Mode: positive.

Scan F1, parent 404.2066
133.101/5 138.019/4 [C6H4NO3+] 147.117/4 152.071/32 [C8H10NO2+] 170.081/15 [C8H12NO3+]
180.066/16 [C9H10NO3+] 196.061/5 [C9H10NO4+] 198.076/30 [C9H12NO4+] 199.112/5 [C14H15O+] 214.071/6 [C9H12NO5+]
217.122/9 [C14H17O2+] 233.117/18 [C14H17O3+] 238.071/6 [C11H12NO5+] 281.081/5 287.128/4 [C17H19O4+]
309.112/8 [C19H17O4+] 344.149/18 [C19H22NO5+] 358.202/3 [C21H28NO4+] 368.185/4 [C22H26NO4+] 386.196/40 [C22H28NO5+]
387.200/6 404.207/100 [precursor]
Call: Ion formula C22H30NO6+; adduct and structure open. (p = 0.99). Observed at 3.9 min.

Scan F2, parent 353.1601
81.070/7 [C6H9+] 91.054/7 [C7H7+] 105.070/25 [C8H9+] 111.044/20 [C6H7O2+] 119.086/9 [C9H11+]
125.060/17 [C7H9O2+] 133.101/8 143.070/27 [C7H11O3+] 145.101/8 [C11H13+] 147.117/100
161.096/11 [C11H13O+] 163.039/8 [C9H7O3+] 165.127/13 [C11H17O+] 193.122/8 [C12H17O2+] 197.045/16 [C9H9O5+]
265.050/14 293.175/12 299.128/8 [C18H19O4+] 317.139/20 [C18H21O5+] 334.079/8
335.149/27 [C18H23O6+] 335.186/8
Call: Likely formula C18H24O7 ([M+H]+, ion C18H25O7+). (p = 0.84). Observed at 3.9 min.
Structure candidates for C18H24O7 [M+H]+, most likely first: CC1C2OC3=C(C(=O)OC3(C)O)C(=O)C1(C)C1CCCCC1(O)C2O: 10% | CC(=O)C1=C(C(=O)O)OC2C(O)C3(O)CCCCC3C(C)(C1=O)C2C: 4% | not listed: 86%

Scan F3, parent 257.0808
161.096/1 169.065/5 [C12H9O+] 171.080/2 [C12H11O+] 182.096/5 183.081/3 [C13H11O+]
187.075/2 [C12H11O2+] 197.060/6 [C13H9O2+] 198.068/6 [C13H10O2+•] 201.091/10 [C13H13O2+] 210.091/3
211.076/10 [C14H11O2+] 214.062/3 [C13H10O3+•] 215.070/3 [C13H11O3+] 225.055/3 [C14H9O3+] 226.091/1
228.102/8 229.086/17 [C14H13O3+] 230.089/1 239.070/9 [C15H11O3+] 242.057/3 [C14H10O4+•]
243.065/2 [C14H11O4+] 257.081/100 [precursor]
Call: Ion formula C15H13O4+; adduct and structure open. (p = 1.00). Observed at 3.9 min.

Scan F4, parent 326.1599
81.069/47 [C6H9+] 100.039/35 [C4H6NO2+] 109.065/27 [C7H9O+] 126.019/23 [C5H4NO3+] 137.096/26 [C9H13O+]
144.066/51 [C6H10NO3+] 152.034/38 [C7H6NO3+] 165.091/48 [C10H13O2+] 182.081/44 [C9H12NO3+] 182.117/26 [C10H16NO2+]
188.055/86 [C7H10NO5+] 200.092/61 [C9H14NO4+] 229.122/23 [C15H17O2+] 236.128/28 [C13H18NO3+] 244.133/26 [C15H18NO2+]
246.113/57 [C14H16NO3+] 262.144/23 [C15H20NO3+] 264.123/45 [C14H18NO4+] 272.128/55 [C16H18NO3+] 280.154/84 [C15H22NO4+]
290.139/100 [C16H20NO4+] 308.149/99 [C16H22NO5+]
Call: Likely formula C16H23NO6 ([M+H]+, ion C16H24NO6+). (p = 0.98). Observed at 3.9 min.

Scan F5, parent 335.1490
81.070/7 [C6H9+] 95.049/3 [C6H7O+] 133.101/3 137.023/2 [C7H5O3+] 153.018/3 [C7H5O4+]
163.039/2 [C9H7O3+] 171.029/2 [C7H7O5+] 179.034/4 [C9H7O4+] 189.055/2 [C11H9O3+] 191.070/4 [C11H11O3+]
197.045/3 [C9H9O5+] 205.050/6 [C11H9O4+] 219.065/2 [C12H11O4+] 223.060/2 [C11H11O5+] 244.073/2
262.084/3 [C14H14O5+•] 271.133/2 [C17H19O3+] 281.118/3 [C18H17O3+] 299.128/14 [C18H19O4+] 317.138/30 [C18H21O5+]
318.142/3 335.149/100 [precursor]
Call: Best ion formula, uncertain: C18H23O6+. (p = 0.77). Observed at 3.9 min.

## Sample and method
Source: Alternaria
Acquired on: Q Exactive
Study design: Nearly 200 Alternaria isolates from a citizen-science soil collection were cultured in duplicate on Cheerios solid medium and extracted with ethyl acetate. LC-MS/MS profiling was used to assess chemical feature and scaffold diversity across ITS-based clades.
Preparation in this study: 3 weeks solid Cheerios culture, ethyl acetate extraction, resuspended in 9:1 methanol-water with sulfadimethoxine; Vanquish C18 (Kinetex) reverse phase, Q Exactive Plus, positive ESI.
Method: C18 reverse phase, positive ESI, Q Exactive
Extract: ethyl acetate
Material: fungal culture extract
Time: 3 weeks
Project: Chemical and Genetic Fungal Diversity
Keywords: LCMS, ALTERNARIA
